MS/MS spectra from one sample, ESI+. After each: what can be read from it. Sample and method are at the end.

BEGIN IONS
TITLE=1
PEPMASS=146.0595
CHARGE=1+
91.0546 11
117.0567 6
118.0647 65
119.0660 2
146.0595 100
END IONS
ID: The ion is C9H8NO+. tR 146 s.

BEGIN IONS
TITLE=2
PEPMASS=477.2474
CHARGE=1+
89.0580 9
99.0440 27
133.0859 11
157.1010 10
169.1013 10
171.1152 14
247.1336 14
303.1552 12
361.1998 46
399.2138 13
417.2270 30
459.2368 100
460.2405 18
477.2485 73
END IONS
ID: C26H37O8+; most likely C26H36O8 as [M+H]+. No structure assigned. tR 147 s.

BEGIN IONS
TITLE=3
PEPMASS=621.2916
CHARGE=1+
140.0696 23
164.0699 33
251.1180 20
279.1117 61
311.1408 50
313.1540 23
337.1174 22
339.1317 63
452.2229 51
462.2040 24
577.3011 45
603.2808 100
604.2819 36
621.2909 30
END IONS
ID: C33H41N4O8+; most likely C33H40N4O8 as [M+H]+. No structure assigned. Likely class: Tetrapyrroles and derivatives. tR 158 s.

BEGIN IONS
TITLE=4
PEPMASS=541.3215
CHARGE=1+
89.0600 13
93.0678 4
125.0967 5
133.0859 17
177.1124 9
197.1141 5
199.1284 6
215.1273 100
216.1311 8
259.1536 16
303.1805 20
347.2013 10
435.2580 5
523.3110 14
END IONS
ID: C25H49O12+; most likely C25H48O12 as [M+H]+. No structure assigned. tR 163 s.
Chance of each structure for C25H48O12 [M+H]+: O=C(CCCCCCCC(=O)OCCOCCOCCOCCO)OCCOCCOCCOCCO (in silico) (9%); O=C(O)CCCCCCCC(=O)OCCOCCOCCOCCOCCOCCOCCOCCO (in silico) (7%); none of these (84%)

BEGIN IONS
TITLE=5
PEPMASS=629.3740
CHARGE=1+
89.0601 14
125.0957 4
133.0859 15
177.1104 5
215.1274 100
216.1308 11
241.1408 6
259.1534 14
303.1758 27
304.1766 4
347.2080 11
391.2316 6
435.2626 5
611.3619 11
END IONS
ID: C29H57O14+; most likely C29H56O14 as [M+H]+. No structure assigned. tR 165 s.
Chance of each structure for C29H56O14 [M+H]+: O=C(O)CCCCCCCC(=O)OCCOCCOCCOCCOCCOCCOCCOCCOCCOCCO (in silico) (14%); O=C(CCCCCCCC(=O)OCCOCCOCCOCCOCCO)OCCOCCOCCOCCOCCO (in silico) (3%); O=C(CCCCCCCC(=O)OCCOCCOCCOCCOCCOCCO)OCCOCCOCCOCCO (in silico) (3%); none of these (80%)

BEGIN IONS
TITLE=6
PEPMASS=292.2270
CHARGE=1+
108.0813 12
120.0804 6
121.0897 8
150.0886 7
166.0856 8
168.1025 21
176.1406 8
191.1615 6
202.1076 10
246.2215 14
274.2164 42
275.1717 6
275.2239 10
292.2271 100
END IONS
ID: The ion is C18H30NO2+. tR 167 s.

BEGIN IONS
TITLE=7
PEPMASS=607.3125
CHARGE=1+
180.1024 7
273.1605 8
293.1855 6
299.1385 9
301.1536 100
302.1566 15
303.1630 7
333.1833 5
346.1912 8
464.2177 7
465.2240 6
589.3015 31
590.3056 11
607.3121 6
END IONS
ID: C33H43N4O7+; most likely C33H42N4O7 as [M+H]+. No structure assigned. Likely class: Tetrapyrroles and derivatives. tR 178 s.
Chance of each structure for C33H42N4O7 [M+H]+: C=CC1=C(C)C(Cc2[nH]c(Cc3[nH]c(C=C4NC(=O)C(C)C4CC)c(C)c3CC(O)C(=O)O)c(CCC(=O)O)c2C)NC1=O (7%); CC=C1C(=O)NC(Cc2[nH]c(Cc3[nH]c(C=C4NC(=O)C(C)C4CC)c(C)c3CCC(=O)O)c(CCC(=O)O)c2C)C1=CO (6%); CCC1=C(C)C(Cc2[nH]c(Cc3[nH]c(C=C4NC(=O)C(CO)C4CC)c(C)c3CCC(=O)O)c(CCC(=O)O)c2C)=NC1=O (3%); none of these (84%)

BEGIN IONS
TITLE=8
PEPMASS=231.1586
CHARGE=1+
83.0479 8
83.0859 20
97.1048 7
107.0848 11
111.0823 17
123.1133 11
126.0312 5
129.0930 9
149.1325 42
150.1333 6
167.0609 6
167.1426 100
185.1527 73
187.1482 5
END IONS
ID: C12H23O4+; most likely C12H22O4 as [M+H]+. No structure assigned. tR 179 s.
Chance of each structure for C12H22O4 [M+H]+: Dodecanedioic acid, O=C(O)CCCCCCCCCCC(=O)O (37%); none of these (63%)

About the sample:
Source: Homo sapiens
Instrument: maXis
Treatment: diet with more than 30 types of plants
Method: maXis QTOF LC-MS
Dataset: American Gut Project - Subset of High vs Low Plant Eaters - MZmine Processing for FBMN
